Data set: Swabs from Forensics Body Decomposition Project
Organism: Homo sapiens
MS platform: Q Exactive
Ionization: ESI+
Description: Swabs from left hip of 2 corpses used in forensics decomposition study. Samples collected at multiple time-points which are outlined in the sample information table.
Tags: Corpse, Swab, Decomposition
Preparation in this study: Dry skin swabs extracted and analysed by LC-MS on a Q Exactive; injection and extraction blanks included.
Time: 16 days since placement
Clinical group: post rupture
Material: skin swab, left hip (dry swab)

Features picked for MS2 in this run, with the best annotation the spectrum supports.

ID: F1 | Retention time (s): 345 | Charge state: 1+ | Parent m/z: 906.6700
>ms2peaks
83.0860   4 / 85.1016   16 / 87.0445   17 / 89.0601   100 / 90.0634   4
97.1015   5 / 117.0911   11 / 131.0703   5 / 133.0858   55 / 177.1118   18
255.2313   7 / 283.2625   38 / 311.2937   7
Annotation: Likely formula C45H92O16 ([M+NH4]+, ion C45H96NO16+). (p = 0.92).
Peak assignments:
  83.0860 C6H11+
  85.1016 C6H13+
  87.0445 C4H7O2+
  89.0601 C4H9O2+
  97.1015 C7H13+
  117.0911 C6H13O2+
  131.0703 C6H11O3+
  133.0858 C6H13O3+
  177.1118 C8H17O4+
  255.2313 C16H31O2+
  283.2625 C18H35O2+
  311.2937 C20H39O2+
Candidates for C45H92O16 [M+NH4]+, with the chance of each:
  CCCCCCCCCCCCCCCOCCOCCOCCOCCOCCOCCOCCOCCOCCOCCOCCOCCOCCOCCOCCO, p=22%
  other, p=78%

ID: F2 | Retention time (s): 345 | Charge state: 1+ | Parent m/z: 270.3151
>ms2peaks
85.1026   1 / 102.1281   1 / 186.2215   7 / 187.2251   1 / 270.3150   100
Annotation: Composition C18H40N+; not identified further. Class: Organonitrogen compounds. (p = 1.00).
Peak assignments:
  102.1281 C6H16N+
  186.2215 C12H28N+ (loss of C6H12)
  270.3150 precursor

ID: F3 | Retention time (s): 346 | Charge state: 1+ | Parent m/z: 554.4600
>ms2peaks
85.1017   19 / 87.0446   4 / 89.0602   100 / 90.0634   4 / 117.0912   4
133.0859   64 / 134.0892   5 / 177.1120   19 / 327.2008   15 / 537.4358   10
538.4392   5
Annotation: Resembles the [M+NH4]+ spectrum of Polidocanol (CCCCCCCCCCCCOCCOCCOCCOCCOCCOCCOCCOCCOCCO, m/z 600.4681); the precursor differs by -CH2O2. So [M+NH4]+ of C29H60O8. The link is tentative.
Peak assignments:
  85.1017 C6H13+
  87.0446 C4H7O2+
  117.0912 C6H13O2+
  327.2008 C14H31O8+
  537.4358 C29H61O8+ (loss of NH3)

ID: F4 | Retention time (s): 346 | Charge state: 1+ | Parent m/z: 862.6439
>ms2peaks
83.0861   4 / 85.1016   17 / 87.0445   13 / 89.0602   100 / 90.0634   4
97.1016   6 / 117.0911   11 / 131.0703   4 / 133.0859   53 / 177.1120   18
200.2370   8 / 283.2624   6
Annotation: Likely formula C43H88O15 ([M+NH4]+, ion C43H92NO15+). Class: Organooxygen compounds. (p = 0.96).
Peak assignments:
  83.0861 C6H11+
  85.1016 C6H13+
  87.0445 C4H7O2+
  89.0602 C4H9O2+
  97.1016 C7H13+
  117.0911 C6H13O2+
  131.0703 C6H11O3+
  133.0859 C6H13O3+
  177.1120 C8H17O4+
  200.2370 C13H30N+
  283.2624 C18H35O2+
Candidates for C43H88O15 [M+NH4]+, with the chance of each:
  CCCCCCCCCCCCCCCOCCOCCOCCOCCOCCOCCOCCOCCOCCOCCOCCOCCOCCOCCO, p=30%
  other, p=70%

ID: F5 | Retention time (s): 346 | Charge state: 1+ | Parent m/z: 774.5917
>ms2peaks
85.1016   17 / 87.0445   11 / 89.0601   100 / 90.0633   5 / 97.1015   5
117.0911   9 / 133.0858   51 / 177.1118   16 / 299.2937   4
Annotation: Likely formula C39H80O13 ([M+NH4]+, ion C39H84NO13+). Class: Organooxygen compounds. (p = 0.99).
Peak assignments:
  85.1016 C6H13+
  87.0445 C4H7O2+
  89.0601 C4H9O2+
  97.1015 C7H13+
  117.0911 C6H13O2+
  133.0858 C6H13O3+
  177.1118 C8H17O4+
  299.2937 C19H39O2+
Candidates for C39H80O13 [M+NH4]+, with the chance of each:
  CCCCCCCCCCCCCCCOCCOCCOCCOCCOCCOCCOCCOCCOCCOCCOCCOCCO, p=49%
  other, p=51%

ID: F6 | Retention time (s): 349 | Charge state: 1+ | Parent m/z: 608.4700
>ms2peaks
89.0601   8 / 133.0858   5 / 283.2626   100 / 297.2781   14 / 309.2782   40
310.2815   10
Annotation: Likely formula C32H62O9 ([M+NH4]+, ion C32H66NO9+). (p = 0.95).
Peak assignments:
  283.2626 C18H35O2+
  297.2781 C19H37O2+
  309.2782 C20H37O2+
Candidates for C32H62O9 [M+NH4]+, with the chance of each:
  CCCCCCCCC=CCCCCCCCC(=O)OCCOCCOCCOCCOCCOCCOCCO (in silico), p=19%
  other, p=81%

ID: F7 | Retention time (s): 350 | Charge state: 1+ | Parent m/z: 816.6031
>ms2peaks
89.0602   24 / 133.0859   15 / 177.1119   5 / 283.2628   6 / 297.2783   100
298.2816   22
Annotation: Likely formula C41H82O14 ([M+NH4]+, ion C41H86NO14+). (p = 0.91).
Peak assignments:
  89.0602 C4H9O2+
  133.0859 C6H13O3+
  177.1119 C8H17O4+
  283.2628 C18H35O2+
  297.2783 C19H37O2+
Candidates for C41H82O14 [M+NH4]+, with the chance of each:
  CCCCCCCCCCCCCCCCC(=O)OCCOCCOCCOCCOCCOCCOCCOCCOCCOCCOCCOCCO (in silico), p=19%
  other, p=81%

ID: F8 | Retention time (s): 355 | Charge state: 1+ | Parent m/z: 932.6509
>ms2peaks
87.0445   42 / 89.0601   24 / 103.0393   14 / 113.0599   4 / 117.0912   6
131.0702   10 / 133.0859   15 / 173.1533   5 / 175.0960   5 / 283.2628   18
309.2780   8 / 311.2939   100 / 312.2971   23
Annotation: Likely formula C46H90O17 ([M+NH4]+, ion C46H94NO17+). Class: Carboxylic acids and derivatives. (p = 0.94).
Peak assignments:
  87.0445 C4H7O2+
  89.0601 C4H9O2+
  103.0393 C4H7O3+
  113.0599 C6H9O2+
  117.0912 C6H13O2+
  131.0702 C6H11O3+
  133.0859 C6H13O3+
  173.1533 C10H21O2+
  175.0960 C8H15O4+
  283.2628 C18H35O2+
  309.2780 C20H37O2+
  311.2939 C20H39O2+
Candidates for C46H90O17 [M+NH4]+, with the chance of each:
  CCCCCCCCCCCCCCCCCC(=O)OCCOCCOCCOCCOCCOCCOCCOCCOCCOCCOCCOCCOCCOCC(=O)O (in silico), p=19%
  other, p=81%

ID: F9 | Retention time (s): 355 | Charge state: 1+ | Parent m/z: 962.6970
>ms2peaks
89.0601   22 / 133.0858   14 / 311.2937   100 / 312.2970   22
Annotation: Likely formula C48H96O17 ([M+NH4]+, ion C48H100NO17+). (p = 0.93).
Peak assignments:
  89.0601 C4H9O2+
  133.0858 C6H13O3+
  311.2937 C20H39O2+
Candidates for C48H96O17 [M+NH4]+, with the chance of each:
  CCCCCCCCCCCCCCCCCC(=O)OCCOCCOCCOCCOCCOCCOCCOCCOCCOCCOCCOCCOCCOCCOCCO (in silico), p=20%
  other, p=80%

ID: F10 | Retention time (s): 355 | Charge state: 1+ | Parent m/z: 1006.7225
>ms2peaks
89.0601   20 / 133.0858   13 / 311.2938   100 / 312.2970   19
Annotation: Likely formula C50H100O18 ([M+NH4]+, ion C50H104NO18+). (p = 0.93).
Peak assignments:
  89.0601 C4H9O2+
  133.0858 C6H13O3+
  311.2938 C20H39O2+
Candidates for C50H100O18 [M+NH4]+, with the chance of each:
  CCCCCCCCCCCCCCCCCC(=O)OCCOCCOCCOCCOCCOCCOCCOCCOCCOCCOCCOCCOCCOCCOCCOCCO (in silico), p=21%
  other, p=79%

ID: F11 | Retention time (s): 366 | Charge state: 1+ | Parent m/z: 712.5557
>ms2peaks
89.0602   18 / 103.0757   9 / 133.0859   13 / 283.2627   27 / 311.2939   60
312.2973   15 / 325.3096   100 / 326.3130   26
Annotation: Likely formula C37H74O11 ([M+NH4]+, ion C37H78NO11+). (p = 0.98).
Peak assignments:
  103.0757 C5H11O2+
  283.2627 C18H35O2+
  311.2939 C20H39O2+
  325.3096 C21H41O2+
Candidates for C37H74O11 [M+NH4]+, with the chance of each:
  CCCCCCCCCCCCCCCCCC(=O)OCCOCCOCCOCCOCCOCCOCCOCCOCCOC, p=24%
  CCCCCCCCCCCCCCCCCCC(=O)OCCOCCOCCOCCOCCOCCOCCOCCOCCO, p=5%
  other, p=71%

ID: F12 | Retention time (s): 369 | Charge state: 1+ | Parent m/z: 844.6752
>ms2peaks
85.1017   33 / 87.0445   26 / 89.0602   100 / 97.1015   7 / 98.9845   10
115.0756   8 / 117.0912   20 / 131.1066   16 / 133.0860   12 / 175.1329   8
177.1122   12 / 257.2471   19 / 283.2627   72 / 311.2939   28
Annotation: Likely formula C44H90O13 ([M+NH4]+, ion C44H94NO13+). Class: Organooxygen compounds. (p = 0.97).
Peak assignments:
  85.1017 C6H13+
  87.0445 C4H7O2+
  97.1015 C7H13+
  115.0756 C6H11O2+
  117.0912 C6H13O2+
  131.1066 C7H15O2+
  175.1329 C9H19O3+
  257.2471 C16H33O2+
  283.2627 C18H35O2+
  311.2939 C20H39O2+

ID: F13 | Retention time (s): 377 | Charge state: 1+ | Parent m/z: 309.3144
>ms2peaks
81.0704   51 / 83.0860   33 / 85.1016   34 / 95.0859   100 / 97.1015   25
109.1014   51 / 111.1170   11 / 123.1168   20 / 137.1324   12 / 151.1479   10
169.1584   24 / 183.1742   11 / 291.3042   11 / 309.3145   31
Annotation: Composition C21H41O+; not identified further. (p = 0.99).
Peak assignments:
  81.0704 C6H9+
  83.0860 C6H11+
  85.1016 C6H13+
  95.0859 C7H11+
  97.1015 C7H13+
  109.1014 C8H13+
  111.1170 C8H15+
  123.1168 C9H15+
  137.1324 C10H17+
  151.1479 C11H19+
  169.1584 C11H21O+
  183.1742 C12H23O+
  291.3042 C21H39+ (loss of H2O)
  309.3145 precursor

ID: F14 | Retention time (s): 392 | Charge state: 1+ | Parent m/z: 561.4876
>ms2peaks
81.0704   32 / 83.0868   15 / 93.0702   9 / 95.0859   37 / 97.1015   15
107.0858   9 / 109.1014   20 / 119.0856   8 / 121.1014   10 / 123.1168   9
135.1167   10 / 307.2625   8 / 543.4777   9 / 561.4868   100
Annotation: Composition C36H65O4+; not identified further. Class: Fatty Acyls. (p = 1.00).
Peak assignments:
  81.0704 C6H9+
  93.0702 C7H9+
  95.0859 C7H11+
  97.1015 C7H13+
  107.0858 C8H11+
  109.1014 C8H13+
  119.0856 C9H11+
  121.1014 C9H13+
  123.1168 C9H15+
  135.1167 C10H15+
  307.2625 C20H35O2+
  543.4777 C36H63O3+ (loss of H2O)
  561.4868 precursor

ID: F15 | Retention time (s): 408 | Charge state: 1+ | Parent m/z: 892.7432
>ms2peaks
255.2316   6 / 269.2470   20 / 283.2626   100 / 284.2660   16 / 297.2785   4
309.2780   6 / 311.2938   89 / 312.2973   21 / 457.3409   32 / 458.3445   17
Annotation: Composition C50H102NO11+; not identified further. Class: Glycerolipids. (p = 0.97).
Peak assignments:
  255.2316 C16H31O2+
  269.2470 C17H33O2+
  283.2626 C18H35O2+
  297.2785 C19H37O2+
  309.2780 C20H37O2+
  311.2938 C20H39O2+
  458.3445 C32H44NO+

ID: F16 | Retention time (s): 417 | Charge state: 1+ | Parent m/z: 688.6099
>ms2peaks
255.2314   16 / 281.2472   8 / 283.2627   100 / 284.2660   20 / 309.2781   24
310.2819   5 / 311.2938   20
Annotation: Likely formula C40H78O7 ([M+NH4]+, ion C40H82NO7+). (p = 0.91).
Peak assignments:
  255.2314 C16H31O2+
  281.2472 C18H33O2+
  283.2627 C18H35O2+
  309.2781 C20H37O2+
  311.2938 C20H39O2+
Candidates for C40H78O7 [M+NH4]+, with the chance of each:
  CCCCCCCCCCCCCCCC(=O)OCCOCCOCCOCCOC(=O)CCCCCCCCCCCCCCC, p=45%
  CCCCCCCCCCCCCCCCCC(=O)OCCOCCOCCOCCOC(=O)CCCCCCCCCCCCC (in silico), p=7%
  other, p=48%

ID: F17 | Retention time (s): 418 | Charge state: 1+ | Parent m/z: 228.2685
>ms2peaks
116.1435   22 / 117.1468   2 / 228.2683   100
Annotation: Composition C15H34N+; not identified further. Class: Organonitrogen compounds. (p = 1.00).
Peak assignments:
  116.1435 C7H18N+
  228.2683 precursor

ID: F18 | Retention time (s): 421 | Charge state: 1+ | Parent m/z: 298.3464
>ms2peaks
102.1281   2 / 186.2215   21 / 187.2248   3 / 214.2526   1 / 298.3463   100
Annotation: Composition C20H44N+; not identified further. Class: Organonitrogen compounds. (p = 0.97).
Peak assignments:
  102.1281 C6H16N+
  186.2215 C12H28N+
  214.2526 C14H32N+ (loss of C6H12)
  298.3463 precursor

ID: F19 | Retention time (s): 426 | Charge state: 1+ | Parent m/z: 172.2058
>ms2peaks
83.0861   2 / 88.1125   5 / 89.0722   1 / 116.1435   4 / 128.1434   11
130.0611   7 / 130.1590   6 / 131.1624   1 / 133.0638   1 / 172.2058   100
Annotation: Likely formula C11H25N ([M+H]+, ion C11H26N+). Class: Organonitrogen compounds. (p = 0.92).
Peak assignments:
  83.0861 C6H11+ (loss of C5H15N)
  88.1125 C5H14N+ (loss of C6H12)
  116.1435 C7H18N+ (loss of C4H8)
  128.1434 C8H18N+ (loss of C3H8)
  130.1590 C8H20N+ (loss of C3H6)
  172.2058 precursor

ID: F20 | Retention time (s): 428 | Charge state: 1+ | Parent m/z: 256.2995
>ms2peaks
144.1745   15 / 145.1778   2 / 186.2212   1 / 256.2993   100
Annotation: Composition C17H38N+; not identified further. Class: Organonitrogen compounds. (p = 1.00).
Peak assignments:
  144.1745 C9H22N+
  186.2212 C12H28N+ (loss of C5H10)
  256.2993 precursor

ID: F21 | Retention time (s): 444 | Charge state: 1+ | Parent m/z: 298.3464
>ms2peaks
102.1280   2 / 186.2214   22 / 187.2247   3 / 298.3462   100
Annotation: Composition C20H44N+; not identified further. Class: Organonitrogen compounds. (p = 0.97).
Peak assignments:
  102.1280 C6H16N+
  186.2214 C12H28N+
  298.3462 precursor

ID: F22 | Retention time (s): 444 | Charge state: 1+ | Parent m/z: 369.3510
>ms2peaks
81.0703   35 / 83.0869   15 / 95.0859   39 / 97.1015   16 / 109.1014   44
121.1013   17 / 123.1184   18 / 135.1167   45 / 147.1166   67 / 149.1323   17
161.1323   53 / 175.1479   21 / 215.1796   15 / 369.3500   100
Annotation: Formula only (level 4): ion C27H45+; adduct uncertain.
Peak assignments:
  81.0703 C6H9+
  95.0859 C7H11+
  97.1015 C7H13+
  109.1014 C8H13+
  121.1013 C9H13+
  135.1167 C10H15+
  147.1166 C11H15+
  149.1323 C11H17+
  161.1323 C12H17+
  175.1479 C13H19+
  215.1796 C16H23+
  369.3500 precursor

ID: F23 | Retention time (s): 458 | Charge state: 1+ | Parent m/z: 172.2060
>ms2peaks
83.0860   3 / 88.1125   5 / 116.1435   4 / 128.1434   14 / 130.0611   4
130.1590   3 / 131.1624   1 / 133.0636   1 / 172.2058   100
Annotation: Likely formula C11H25N ([M+H]+, ion C11H26N+). Class: Organonitrogen compounds. (p = 0.92).
Peak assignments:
  83.0860 C6H11+ (loss of C5H15N)
  88.1125 C5H14N+ (loss of C6H12)
  116.1435 C7H18N+ (loss of C4H8)
  128.1434 C8H18N+ (loss of C3H8)
  130.1590 C8H20N+ (loss of C3H6)
  172.2058 precursor

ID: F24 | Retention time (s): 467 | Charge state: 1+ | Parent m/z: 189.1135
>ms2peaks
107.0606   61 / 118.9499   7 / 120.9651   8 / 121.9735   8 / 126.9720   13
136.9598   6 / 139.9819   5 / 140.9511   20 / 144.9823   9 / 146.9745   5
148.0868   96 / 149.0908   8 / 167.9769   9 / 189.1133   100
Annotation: Composition C10H13N4+; not identified further. (p = 1.00).
Peak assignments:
  107.0606 C6H7N2+ (loss of C4H6N2)
  148.0868 C8H10N3+ (loss of C2H3N)
  189.1133 precursor

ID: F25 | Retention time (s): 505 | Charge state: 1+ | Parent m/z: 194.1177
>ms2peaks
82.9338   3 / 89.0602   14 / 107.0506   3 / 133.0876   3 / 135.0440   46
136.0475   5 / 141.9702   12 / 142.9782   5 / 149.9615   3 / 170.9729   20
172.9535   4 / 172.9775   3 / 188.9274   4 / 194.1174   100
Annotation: Composition C11H16NO2+; not identified further. (p = 0.90).
Peak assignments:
  135.0440 C8H7O2+ (loss of C3H9N)
  194.1174 precursor
